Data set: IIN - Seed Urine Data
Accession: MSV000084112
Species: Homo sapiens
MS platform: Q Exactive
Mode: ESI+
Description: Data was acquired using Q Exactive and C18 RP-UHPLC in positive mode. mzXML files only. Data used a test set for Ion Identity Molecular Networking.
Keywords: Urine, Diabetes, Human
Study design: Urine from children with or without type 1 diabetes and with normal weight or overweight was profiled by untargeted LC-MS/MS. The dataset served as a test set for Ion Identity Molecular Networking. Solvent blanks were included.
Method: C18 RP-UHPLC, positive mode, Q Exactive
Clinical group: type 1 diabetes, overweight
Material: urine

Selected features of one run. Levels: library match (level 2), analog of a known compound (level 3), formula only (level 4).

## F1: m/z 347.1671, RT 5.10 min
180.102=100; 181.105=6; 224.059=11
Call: Unassigned.

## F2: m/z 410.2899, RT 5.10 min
60.081=11 (C3H10N+); 81.070=4 (C6H9+); 85.029=100 (C4H5O2+); 144.101=6 (C7H14NO2+); 145.049=13 (C6H9O4+); 410.290=43 (precursor)
Call: Level 3: CAR 16:3;O | C23H39NO5 | [M+H]+.

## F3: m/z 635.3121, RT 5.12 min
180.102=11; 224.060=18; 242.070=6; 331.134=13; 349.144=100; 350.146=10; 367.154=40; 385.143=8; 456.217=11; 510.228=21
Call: No annotation.

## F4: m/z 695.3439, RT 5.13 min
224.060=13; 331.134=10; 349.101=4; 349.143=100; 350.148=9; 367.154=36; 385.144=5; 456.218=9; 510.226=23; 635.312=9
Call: No annotation.

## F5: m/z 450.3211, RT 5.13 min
76.039=31 (C2H6NO2+); 81.070=15 (C6H9+); 107.086=14 (C8H11+); 135.117=8 (C10H15+); 215.180=20 (C16H23+); 321.256=27 (C24H33+); 339.267=43 (C24H35O+); 340.272=8; 414.301=100 (C26H40NO3+ (2 H2O lost)); 415.303=16
Call: C26H43NO5, [M+H]+: Glycoursodeoxycholic acid or an isomer (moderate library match). CC(CCC(=O)NCC(=O)O)C1CCC2C3C(O)CC4CC(O)CCC4(C)C3CCC12C Ambiguous: glycodeoxycholic acid (CC(CCC(=O)NCC(=O)O)C1CCC2C3CCC4CC(O)CCC4(C)C3CC(O)C12C) fits too. Belongs to Lipids and lipid-like molecules / Steroids and steroid derivatives.

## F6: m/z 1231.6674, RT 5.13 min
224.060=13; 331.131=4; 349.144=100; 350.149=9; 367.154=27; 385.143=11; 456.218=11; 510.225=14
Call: Not annotated.

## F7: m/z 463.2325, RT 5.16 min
85.028=21 (C4H5O2+); 113.023=10 (C5H5O3+); 131.034=11 (C5H7O4+); 141.018=74 (C6H5O4+); 165.091=15 (C10H13O2+); 191.107=100 (C12H15O2+); 205.122=84 (C13H17O2+); 217.123=27 (C14H17O2+); 245.154=17 (C16H21O2+); 287.200=53 (C19H27O2+)
Call: Composition C25H35O8+; not identified further. Estimated probability 0.98.

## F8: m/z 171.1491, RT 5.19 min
72.045=37 (C3H6NO+ (C6H13N lost)); 84.045=53 (C4H6NO+ (C5H13N lost)); 89.071=57 (C3H9N2O+ (C6H10 lost)); 95.013=21; 97.065=28 (C6H9O+ (C3H10N2 lost)); 100.076=74 (C5H10NO+ (C4H9N lost)); 125.071=21; 130.050=56; 154.086=18; 171.149=100 (precursor)
Call: Ion C9H19N2O+, likely [M+H]+ of C9H18N2O; structure open. Estimated probability 0.90.
Possible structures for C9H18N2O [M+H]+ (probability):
- 12% 3-Cyclohexyl-1,1-dimethylurea, CN(C)C(=O)NC1CCCCC1
- 88% none of these
